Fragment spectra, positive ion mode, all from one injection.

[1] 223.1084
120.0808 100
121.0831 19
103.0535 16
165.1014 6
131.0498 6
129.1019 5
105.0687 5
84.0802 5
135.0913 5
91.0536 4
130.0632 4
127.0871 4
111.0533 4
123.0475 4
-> Ion C11H15N2O3+, likely [M+H]+ of C11H14N2O3; structure open. Class: Carboxylic acids and derivatives. (p = 0.94). Retention time: 0.8 min.
Peaks:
- 84.0802 C5H10N+
- 91.0536 C7H7+
- 103.0535 C8H7+
- 105.0687 C8H9+
- 120.0808 C8H10N+
- 127.0871 C6H11N2O+
- 135.0913 C8H11N2+
- 165.1014 C9H13N2O+
Possible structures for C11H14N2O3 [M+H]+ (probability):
- 0.26 Glycyl-phenylalanine, NCC(=O)NC(Cc1ccccc1)C(=O)O
- 0.05 2-(methylcarbamoylamino)-3-phenylpropanoic acid, CNC(=O)NC(Cc1ccccc1)C(=O)O
- 0.69 none of these

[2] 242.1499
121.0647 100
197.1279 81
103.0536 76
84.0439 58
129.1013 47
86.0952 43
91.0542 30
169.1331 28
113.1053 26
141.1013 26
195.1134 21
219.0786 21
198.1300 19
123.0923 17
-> Best ion formula, uncertain: C11H20N3O3+. (p = 0.53). Retention time: 1.1 min.
Peaks:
- 84.0439 C4H6NO+
- 86.0952 C5H12N+
- 91.0542 C7H7+
- 103.0536 C8H7+
- 121.0647 C8H9O+
- 123.0923 C7H11N2+
- 129.1013 C6H13N2O+
- 141.1013 C7H13N2O+
- 169.1331 C9H17N2O+
- 195.1134 C10H15N2O2+
- 197.1279 C10H17N2O2+
Possible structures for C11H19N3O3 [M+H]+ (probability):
- 0.14 CC(C)CC1NC(=O)C(CCC(N)=O)NC1=O
- 0.04 CC(C)CC(NC(=O)C1CCC(=O)N1)C(N)=O
- 0.82 none of these

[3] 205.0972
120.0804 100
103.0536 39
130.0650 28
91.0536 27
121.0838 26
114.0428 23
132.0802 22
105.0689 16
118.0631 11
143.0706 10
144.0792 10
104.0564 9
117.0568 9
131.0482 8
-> Ion C11H13N2O2+, likely [M+H]+ of C11H12N2O2; structure open. Class: Carboxylic acids and derivatives. (p = 0.90). Retention time: 1.4 min.
Peaks:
- 91.0536 C7H7+
- 103.0536 C8H7+
- 105.0689 C8H9+
- 120.0804 C8H10N+
- 130.0650 C9H8N+
- 131.0482 C9H7O+
- 132.0802 C9H10N+
Possible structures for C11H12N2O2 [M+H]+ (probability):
- 0.32 O=C1CNC(=O)C(Cc2ccccc2)N1
- 0.04 3-[(1S)-1-amino-2-phenylethyl]-4H-1,2-oxazol-5-one, NC(Cc1ccccc1)C1=NOC(=O)C1
- 0.64 none of these

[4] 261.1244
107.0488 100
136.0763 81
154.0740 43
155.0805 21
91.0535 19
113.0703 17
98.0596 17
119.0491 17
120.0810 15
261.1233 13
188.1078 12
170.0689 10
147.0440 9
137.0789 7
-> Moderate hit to cyclo(tyrosyl-prolyl), O=C1C(Cc2ccc(O)cc2)N=C(O)C2CCCN12; C14H16N2O3 as [M+H]+. The formula is firmer than the structure. Retention time: 1.5 min.
Peaks:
- 91.0535 C7H7+
- 98.0596 C5H8NO+
- 107.0488 C7H7O+
- 113.0703 C5H9N2O+
- 119.0491 C8H7O+
- 136.0763 C8H10NO+
- 147.0440 C9H7O2+
- 154.0740 C7H10N2O2+•
- 155.0805 C7H11N2O2+
- 261.1233 C14H17N2O3+ (precursor)

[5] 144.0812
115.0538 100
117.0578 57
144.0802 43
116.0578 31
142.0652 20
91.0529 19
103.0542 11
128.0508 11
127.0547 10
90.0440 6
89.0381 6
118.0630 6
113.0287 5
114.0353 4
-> Composition C10H10N+; not identified further. Class: Indoles and derivatives. (p = 1.00). Retention time: 1.7 min.
Peaks:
- 89.0381 C7H5+
- 103.0542 C8H7+
- 115.0538 C9H7+
- 117.0578 C8H7N+•
- 127.0547 C10H7+
- 144.0802 C10H10N+ (precursor)

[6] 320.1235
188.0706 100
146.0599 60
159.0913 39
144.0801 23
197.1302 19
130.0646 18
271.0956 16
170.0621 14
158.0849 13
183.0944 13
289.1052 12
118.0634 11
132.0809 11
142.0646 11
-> Ion C15H18N3O5+, likely [M+H]+ of C15H17N3O5; structure open. Class: Carboxylic acids and derivatives. (p = 0.94). Retention time: 1.7 min.
Peaks:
- 130.0646 C9H8N+
- 132.0809 C9H10N+
- 142.0646 C10H8N+
- 144.0801 C10H10N+
- 146.0599 C9H8NO+
- 159.0913 C10H11N2+
- 188.0706 C11H10NO2+
- 271.0956 C14H13N3O3+•
- 289.1052 C14H15N3O4+•
Possible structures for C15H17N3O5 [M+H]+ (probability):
- 0.21 aspartyltryptophan, NC(CC(=O)O)C(=O)NC(Cc1c[nH]c2ccccc12)C(=O)O
- 0.79 none of these

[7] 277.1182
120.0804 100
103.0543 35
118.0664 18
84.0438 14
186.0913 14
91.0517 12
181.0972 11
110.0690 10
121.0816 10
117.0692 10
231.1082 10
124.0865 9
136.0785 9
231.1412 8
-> Ion C14H17N2O4+, likely [M+H]+ of C14H16N2O4; structure open. (p = 0.90). Retention time: 2.3 min.
Peaks:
- 84.0438 C4H6NO+
- 103.0543 C8H7+
- 117.0692 C9H9+
- 120.0804 C8H10N+
- 181.0972 C9H13N2O2+
- 186.0913 C12H12NO+

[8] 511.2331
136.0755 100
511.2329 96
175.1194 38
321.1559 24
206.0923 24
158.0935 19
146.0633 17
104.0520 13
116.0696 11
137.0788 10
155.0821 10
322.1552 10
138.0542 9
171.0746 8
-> Ion C22H35N6O6S+, likely [M+H]+ of C22H34N6O6S; structure open. (p = 0.96). Retention time: 2.3 min.
Peaks:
- 104.0520 C4H10NS+
- 116.0696 C5H10NO2+
- 136.0755 C8H10NO+
- 138.0542 C7H8NO2+
- 146.0633 C6H12NOS+
- 175.1194 C6H15N4O2+
- 206.0923 C10H12N3O2+
- 321.1559 C15H21N4O4+
- 511.2329 C22H35N6O6S+ (precursor)

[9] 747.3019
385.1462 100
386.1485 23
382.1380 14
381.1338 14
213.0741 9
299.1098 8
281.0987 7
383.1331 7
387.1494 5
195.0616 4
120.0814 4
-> Composition C32H52NaO18+; not identified further. Class: Carboxylic acids and derivatives. (p = 0.99). Retention time: 4.1 min.
Peaks:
- 195.0616 C8H12NaO4+
- 281.0987 C12H18NaO6+
- 383.1331 C18H23O9+

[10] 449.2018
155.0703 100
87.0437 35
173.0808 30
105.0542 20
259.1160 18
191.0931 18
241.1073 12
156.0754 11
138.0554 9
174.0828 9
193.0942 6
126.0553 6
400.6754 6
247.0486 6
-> Ion C20H33O11+, likely [M+H]+ of C20H32O11; structure open. Class: Carboxylic acids and derivatives. (p = 0.92). Retention time: 4.6 min.
Peaks:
- 87.0437 C4H7O2+
- 105.0542 C4H9O3+
- 155.0703 C8H11O3+
- 173.0808 C8H13O4+
- 241.1073 C12H17O5+
- 259.1160 C12H19O6+
Possible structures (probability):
- 0.51 CC(O)CC(=O)OC(C)CC(=O)OC(C)CC(=O)OC(C)CC(=O)OC(C)CC(=O)O as [M+H]+
- 0.06 CC(O)CC(=O)OC(C)CC(=O)OCC(OC(=O)CC(C)OC(=O)CC(C)O)C(O)CO as [M+H-H2O]+
- 0.05 CC(O)CC(=O)OC(C)CC(=O)OCC(O)C(O)COC(=O)CC(C)OC(=O)CC(C)O as [M+H-H2O]+
- 0.05 CC(O)CC(=O)OC(C)CC(=O)OC(CO)C(CO)OC(=O)CC(C)OC(=O)CC(C)O as [M+H-H2O]+
- 0.04 CC(O)CC(=O)OCC(OC(=O)CC(C)O)C(COC(=O)CC(C)O)OC(=O)CC(C)O as [M+H-H2O]+
- 0.29 none of these

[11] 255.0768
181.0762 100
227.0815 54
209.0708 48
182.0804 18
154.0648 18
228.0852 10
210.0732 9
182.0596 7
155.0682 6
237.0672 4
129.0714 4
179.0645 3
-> Ion C14H11N2O3+, likely [M+H]+ of C14H10N2O3; structure open. (p = 0.97). Retention time: 4.6 min.
Peaks:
- 154.0648 C11H8N+
- 181.0762 C12H9N2+
- 182.0596 C12H8NO+
- 209.0708 C13H9N2O+
- 227.0815 C13H11N2O2+
Possible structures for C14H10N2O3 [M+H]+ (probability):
- 0.15 9H-Pyrido(3,4-b)indole-3-carboxylic acid, 1-acetyl-, CC(=O)c1nc(C(=O)O)cc2c1[nH]c1ccccc12
- 0.10 O=C(O)c1cc2c([nH]c3ccccc32)c(C=CO)n1 (in silico)
- 0.75 none of these

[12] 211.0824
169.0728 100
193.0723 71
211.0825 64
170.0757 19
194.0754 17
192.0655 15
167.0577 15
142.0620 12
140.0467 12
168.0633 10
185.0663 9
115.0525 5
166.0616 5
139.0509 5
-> Level 4: C8H10N4O3 | [M+H]+. Retention time: 4.8 min.
Peaks:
- 166.0616 C7H8N3O2+
- 185.0663 C6H9N4O3+
- 193.0723 C8H9N4O2+
- 211.0825 C8H11N4O3+ (precursor)

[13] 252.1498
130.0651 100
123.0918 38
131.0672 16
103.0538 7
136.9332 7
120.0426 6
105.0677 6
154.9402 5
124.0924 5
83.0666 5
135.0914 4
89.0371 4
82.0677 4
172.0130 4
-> Ion C16H18N3+, likely [M+H]+ of C16H17N3; structure open. Class: Indoles and derivatives. (p = 0.93). Retention time: 4.9 min.
Peaks:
- 103.0538 C8H7+
- 123.0918 C7H11N2+
- 130.0651 C9H8N+
- 135.0914 C8H11N2+
Possible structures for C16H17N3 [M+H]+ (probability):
- 0.07 3-N-(1H-indol-3-ylmethyl)-3-N-methylbenzene-1,3-diamine, CN(Cc1c[nH]c2ccccc12)c1cccc(N)c1
- 0.04 2-N-(1H-indol-3-ylmethyl)-2-N-methylbenzene-1,2-diamine, CN(Cc1c[nH]c2ccccc12)c1ccccc1N
- 0.03 2-N-(1H-indol-3-ylmethyl)-4-methylbenzene-1,2-diamine, Cc1ccc(N)c(NCc2c[nH]c3ccccc23)c1
- 0.86 none of these

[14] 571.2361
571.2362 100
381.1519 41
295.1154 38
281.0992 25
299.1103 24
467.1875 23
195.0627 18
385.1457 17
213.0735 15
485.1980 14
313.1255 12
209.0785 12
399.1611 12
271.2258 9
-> Ion C25H40NaO13+, likely [M+Na]+ of C25H40O13; structure open. Class: Carboxylic acids and derivatives. (p = 0.95). Retention time: 5.2 min.
Peaks:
- 195.0627 C8H12NaO4+
- 209.0785 C9H14NaO4+
- 213.0735 C8H14NaO5+
- 271.2258 C16H31O3+
- 281.0992 C12H18NaO6+
- 385.1457 C16H26NaO9+
- 399.1611 C17H28NaO9+
- 571.2362 C25H40NaO13+ (precursor)
Possible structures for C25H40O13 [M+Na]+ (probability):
- 0.18 COC(=O)CC(C)OC(=O)CC(C)OC(=O)CC(C)OC(=O)CC(C)OC(=O)CC(C)OC(=O)CC(C)O (in silico)
- 0.04 CCC(O)C(=O)OC(CC)C(=O)OC(CC)C(=O)OC(CC)C(=O)OC(CC)C(=O)OC(CC)C(=O)OC
- 0.78 none of these

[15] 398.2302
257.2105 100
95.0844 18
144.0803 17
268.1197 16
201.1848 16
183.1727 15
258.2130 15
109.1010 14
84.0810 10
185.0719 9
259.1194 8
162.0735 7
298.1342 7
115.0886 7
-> Level 3: LPE 12:0 | C17H36NO7P | [M+H]+. Retention time: 5.2 min.
Peaks:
- 84.0810 C5H10N+
- 95.0844 C7H11+
- 109.1010 C8H13+
- 144.0803 C10H10N+
- 183.1727 C12H23O+
- 201.1848 C12H25O2+
- 257.2105 C15H29O3+

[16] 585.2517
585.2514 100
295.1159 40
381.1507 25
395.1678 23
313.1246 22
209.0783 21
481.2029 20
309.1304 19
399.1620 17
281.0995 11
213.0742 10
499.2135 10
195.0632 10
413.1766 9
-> Ion C26H42NaO13+, likely [M+Na]+ of C26H42O13; structure open. (p = 0.96). Retention time: 5.5 min.
Peaks:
- 195.0632 C8H12NaO4+
- 209.0783 C9H14NaO4+
- 213.0742 C10H13O5+
- 313.1246 C13H22NaO7+
- 381.1507 C17H26NaO8+
- 413.1766 C18H30NaO9+
- 585.2514 C26H42NaO13+ (precursor)

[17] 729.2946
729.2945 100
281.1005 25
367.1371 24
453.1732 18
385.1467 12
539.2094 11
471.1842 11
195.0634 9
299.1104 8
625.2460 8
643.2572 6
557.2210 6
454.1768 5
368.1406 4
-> Ion C32H50NaO17+, likely [M+Na]+ of C32H50O17; structure open. Class: Carboxylic acids and derivatives. (p = 0.98). Retention time: 5.6 min.
Possible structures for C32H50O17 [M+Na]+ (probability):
- 0.23 CC(O)CC(=O)OC(C)CC(=O)OC(C)CC(=O)OC(C)CC(=O)OC(C)CC(=O)OC(C)CC(=O)OC(C)CC(=O)OC(C)CC(=O)O (in silico)
- 0.77 none of these

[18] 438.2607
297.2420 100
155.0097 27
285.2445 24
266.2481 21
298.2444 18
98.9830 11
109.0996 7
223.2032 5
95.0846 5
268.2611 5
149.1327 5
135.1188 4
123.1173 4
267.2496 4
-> Lipid: LPE 15:1 (C20H40NO7P, [M+H]+). Retention time: 5.8 min.
Peaks:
- 95.0846 C7H11+
- 98.9830 H4O4P+
- 149.1327 C11H17+
- 155.0097 C3H8O5P+
- 266.2481 C17H32NO+
- 268.2611 C17H34NO+
- 297.2420 C18H33O3+

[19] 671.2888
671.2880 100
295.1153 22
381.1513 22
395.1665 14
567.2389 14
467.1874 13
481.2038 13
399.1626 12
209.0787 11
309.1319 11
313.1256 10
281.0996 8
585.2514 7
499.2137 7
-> Ion C30H48NaO15+, likely [M+Na]+ of C30H48O15; structure open. Class: Carboxylic acids and derivatives. (p = 0.95). Retention time: 5.8 min.
Peaks:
- 209.0787 C9H14NaO4+
- 671.2880 C30H48NaO15+ (precursor)

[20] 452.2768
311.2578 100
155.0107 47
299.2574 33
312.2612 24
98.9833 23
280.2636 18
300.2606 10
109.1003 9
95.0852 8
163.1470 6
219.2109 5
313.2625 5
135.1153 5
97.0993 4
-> lysophosphatidylethanolamine; LPE 16:1; C21H42NO7P; [M+H]+. Retention time: 6.0 min.
Peaks:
- 95.0852 C7H11+
- 98.9833 H4O4P+
- 109.1003 C8H13+
- 155.0107 C3H8O5P+
- 163.1470 C12H19+
- 219.2109 C16H27+
- 280.2636 C18H34NO+
- 299.2574 C18H35O3+
- 311.2578 C19H35O3+

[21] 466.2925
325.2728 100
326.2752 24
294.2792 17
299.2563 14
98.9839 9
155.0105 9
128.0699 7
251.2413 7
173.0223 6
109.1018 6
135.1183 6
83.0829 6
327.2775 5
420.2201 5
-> [M+H]+ of LPE 17:1, C22H44NO7P (rule-based lipid annotation). Retention time: 6.3 min.
Peaks:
- 98.9839 H4O4P+
- 109.1018 C8H13+
- 128.0699 C6H10NO2+
- 155.0105 C3H8O5P+
- 294.2792 C19H36NO+
- 299.2563 C18H35O3+
- 325.2728 C20H37O3+

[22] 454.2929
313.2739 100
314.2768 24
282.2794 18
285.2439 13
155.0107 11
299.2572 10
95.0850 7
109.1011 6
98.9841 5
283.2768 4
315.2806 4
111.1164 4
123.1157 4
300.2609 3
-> lysophosphatidylethanolamine; LPE 16:0; C21H44NO7P; [M+H]+. The spectrum gives chain length, not branching or attachment site. Retention time: 6.5 min.
Peaks:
- 95.0850 C7H11+
- 98.9841 H4O4P+
- 109.1011 C8H13+
- 155.0107 C3H8O5P+
- 282.2794 C18H36NO+
- 285.2439 C20H31N+•
- 299.2572 C18H35O3+
- 313.2739 C19H37O3+

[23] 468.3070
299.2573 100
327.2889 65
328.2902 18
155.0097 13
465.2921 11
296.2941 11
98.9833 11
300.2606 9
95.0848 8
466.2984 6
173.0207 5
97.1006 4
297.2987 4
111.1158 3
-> lysophosphatidylethanolamine; LPE 17:0; C22H46NO7P; [M+H]+. Branching and the place of the chain on the backbone are not determined. Retention time: 6.7 min.
Peaks:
- 95.0848 C7H11+
- 98.9833 H4O4P+
- 155.0097 C3H8O5P+
- 173.0207 C3H10O6P+
- 296.2941 C19H38NO+
- 299.2573 C18H35O3+
- 327.2889 C20H39O3+

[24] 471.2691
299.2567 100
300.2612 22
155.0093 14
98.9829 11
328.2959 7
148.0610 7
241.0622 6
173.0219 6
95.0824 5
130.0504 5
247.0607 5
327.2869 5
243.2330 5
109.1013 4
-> Lipid LPG 15:0 (C21H43O9P, [M+H]+); chains and positions are not fixed. (p = 0.91). Retention time: 6.9 min.
Peaks:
- 98.9829 H4O4P+
- 155.0093 C3H8O5P+
- 241.0622 C11H14O4P+
- 299.2567 C18H35O3+
- 327.2869 C20H39O3+

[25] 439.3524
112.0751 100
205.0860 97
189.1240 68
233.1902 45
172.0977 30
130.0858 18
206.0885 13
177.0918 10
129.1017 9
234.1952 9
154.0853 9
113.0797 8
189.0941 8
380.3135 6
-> Best ion formula, uncertain: C25H47N2O4+. (p = 0.55). Retention time: 6.9 min.
Peaks:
- 112.0751 C6H10NO+
- 129.1017 C6H13N2O+
- 130.0858 C6H12NO2+
- 154.0853 C8H12NO2+
- 189.1240 C8H17N2O3+
- 205.0860 C12H13O3+
- 233.1902 C16H25O+
- 380.3135 C23H42NO3+

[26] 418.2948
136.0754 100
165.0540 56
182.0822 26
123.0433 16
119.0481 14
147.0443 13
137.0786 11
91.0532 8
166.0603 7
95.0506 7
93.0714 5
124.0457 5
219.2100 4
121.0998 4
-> Ion C25H40NO4+, likely [M+H]+ of C25H39NO4; structure open. (p = 0.92). Retention time: 7.1 min.
Peaks:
- 91.0532 C7H7+
- 119.0481 C8H7O+
- 123.0433 C7H7O2+
- 136.0754 C8H10NO+
- 147.0443 C9H7O2+
- 165.0540 C9H9O3+
- 219.2100 C16H27+

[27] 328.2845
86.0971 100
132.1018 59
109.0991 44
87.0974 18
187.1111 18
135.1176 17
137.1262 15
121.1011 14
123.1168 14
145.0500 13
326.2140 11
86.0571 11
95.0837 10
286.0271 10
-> Composition C19H38NO3+; not identified further. Class: Carboxylic acids and derivatives. (p = 1.00). Retention time: 7.3 min.
Peaks:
- 86.0971 C5H12N+
- 121.1011 C9H13+
- 123.1168 C9H15+
- 132.1018 C6H14NO2+
Possible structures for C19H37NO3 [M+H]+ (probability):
- 0.04 4-methyl-2-(tridecanoylamino)pentanoic acid, CCCCCCCCCCCCC(=O)NC(CC(C)C)C(=O)O (in silico)
- 0.96 none of these

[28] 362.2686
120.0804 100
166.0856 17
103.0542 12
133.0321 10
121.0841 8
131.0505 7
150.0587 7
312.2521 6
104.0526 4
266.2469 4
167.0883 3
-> Ion C22H36NO3+, likely [M+H]+ of C22H35NO3; structure open. Class: Carboxylic acids and derivatives. (p = 0.95). Retention time: 7.4 min.
Peaks:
- 103.0542 C8H7+
- 120.0804 C8H10N+
- 166.0856 C9H12NO2+
- 312.2521 C18H34NO3+
Possible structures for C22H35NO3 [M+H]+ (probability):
- 0.07 3-phenyl-2-(tridecanoylamino)propanoic acid, CCCCCCCCCCCCC(=O)NC(Cc1ccccc1)C(=O)O (in silico)
- 0.93 none of these

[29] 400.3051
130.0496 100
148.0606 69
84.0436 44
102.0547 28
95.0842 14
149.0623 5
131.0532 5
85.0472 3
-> Level 2: C22H41NO5 | [M+H]+ | CCCCCCCCCCCCCCCCC(=O)NC(CCC(=O)O)C(=O)O Branching and double-bond position are not determined by this spectrum. Retention time: 7.4 min.
Peaks:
- 84.0436 C4H6NO+
- 102.0547 C4H8NO2+
- 130.0496 C5H8NO3+
- 148.0606 C5H10NO4+

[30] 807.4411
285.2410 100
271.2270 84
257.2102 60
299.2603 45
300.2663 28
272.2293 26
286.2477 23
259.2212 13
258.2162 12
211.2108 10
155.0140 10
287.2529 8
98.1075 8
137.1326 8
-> Not annotated. Retention time: 8.7 min.

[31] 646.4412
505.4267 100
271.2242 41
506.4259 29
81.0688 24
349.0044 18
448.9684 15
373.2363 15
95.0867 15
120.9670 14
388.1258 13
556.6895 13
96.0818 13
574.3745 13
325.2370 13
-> [M+H]+ of PE 29:2, C34H64NO8P (rule-based lipid annotation). Retention time: 8.8 min.
Peaks:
- 81.0688 C6H9+
- 325.2370 C19H33O4+
- 505.4267 C32H57O4+
- 574.3745 C34H55O5P+•

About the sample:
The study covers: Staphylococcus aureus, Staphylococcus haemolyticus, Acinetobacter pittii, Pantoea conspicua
MS platform: maXis
Extract: 50% methanol
Material: bacterial isolate extract
Method: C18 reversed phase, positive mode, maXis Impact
Study: Metabolome vs Metagenome Project
MassIVE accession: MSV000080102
